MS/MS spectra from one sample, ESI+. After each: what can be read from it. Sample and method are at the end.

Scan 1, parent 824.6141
104.1108 10
123.1165 10 C9H15+
135.1137 13
137.1285 11
138.0557 11 C7H8NO2+
184.0716 63
185.1326 11 C14H17+
203.1804 24 C15H23+
341.2986 17
397.3663 24 C25H49O3+
398.3686 14
431.8194 12
451.3745 10 C28H51O4+
467.7636 12
603.5135 11
634.5780 19 C40H76NO4+
635.5860 15
636.5945 11
683.5975 100 C45H79O4+
684.5997 38
685.6049 19
685.6915 12
What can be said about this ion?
Ion formula C47H87NO8P+; adduct and structure open. Retention 10.9 min.

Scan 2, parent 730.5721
107.0827 8
109.0997 6 C8H13+
111.1163 5 C8H15+
121.0992 5
135.1162 5 C10H15+
149.1318 7 C11H17+
155.0076 5
184.0725 4
266.2502 4
289.2853 4
294.3152 7 C20H40N+
307.2983 15 C21H39O+
308.2980 9
339.2879 100 C21H39O3+
340.2910 16
341.3001 8
392.2914 15
393.2912 6
589.5549 9 C39H73O3+
591.5700 17 C39H75O3+
What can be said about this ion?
C41H81NO7P+; most likely C41H80NO7P as [M+H]+. No structure assigned. Likely class: Glycerophospholipids. Retention 10.6 min.

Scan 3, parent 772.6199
76.8712 5
99.9894 6
125.0024 5
146.9896 8
184.0737 100
185.0777 9
265.2742 7
308.2978 6
321.1465 5
337.2754 7
338.3083 5
339.2899 22 C21H39O3+
340.2948 8
366.1591 5
457.4644 5
589.5869 6
628.5440 7
630.6224 7
631.5721 18
632.5684 8 C37H79NO4P+
633.5817 24 C41H77O4+
634.5875 10
Best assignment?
ether phosphatidylcholine; PC O-36:2; C44H86NO7P; [M+H]+. Sum composition; the individual chains are not resolved. Retention 10.8 min.

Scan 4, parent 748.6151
125.0000 9 C2H6O4P+
184.0723 100
185.0752 8
605.5508 30 C39H73O4+
606.5518 21 C35H77NO4P+
607.5554 6
622.0331 4
748.6104 5 precursor
What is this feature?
C42H87NO7P+; most likely C42H86NO7P as [M+H]+. No structure assigned. Retention 11.1 min.

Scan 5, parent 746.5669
93.0700 11 C7H9+
97.1015 12 C7H13+
108.0847 11
110.0693 11
111.1166 11 C8H15+
121.1034 14
139.1450 10
153.1261 12 C10H17O+
184.0734 49
247.2346 23
253.9906 11
267.2631 23
338.1838 12
339.2910 12
477.4598 11
482.7997 12
495.0755 12
603.5370 41 C39H71O4+
605.5469 100 C39H73O4+
606.5516 23
618.6234 12
640.9707 12
Identity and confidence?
Ion formula C41H81NO8P+; adduct and structure open. Retention 7.5 min.

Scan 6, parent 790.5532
151.0105 14
155.0109 13
165.1668 11
218.1223 13
241.0321 11 C10H9O7+
243.1197 11
267.2682 13 C18H35O+
352.2838 21 C21H38NO3+
464.0895 12
498.9790 17
605.5441 100
607.5568 16
622.0154 21
622.0484 15
688.2142 11
691.2577 12
703.5251 11 C39H76O8P+ (C3H5NO2 lost)
711.9135 19
714.0934 11
729.9299 29
754.0834 11
773.9671 12
What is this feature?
PS 36:1, C42H80NO10P, [M+H]+; phosphatidylserine by its class-specific fragments. Retention 2.9 min.

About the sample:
Organism: Homo sapiens
MS platform: maXis
Method: organic extract, maXis
Material: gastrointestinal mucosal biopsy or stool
Study: Human dataset
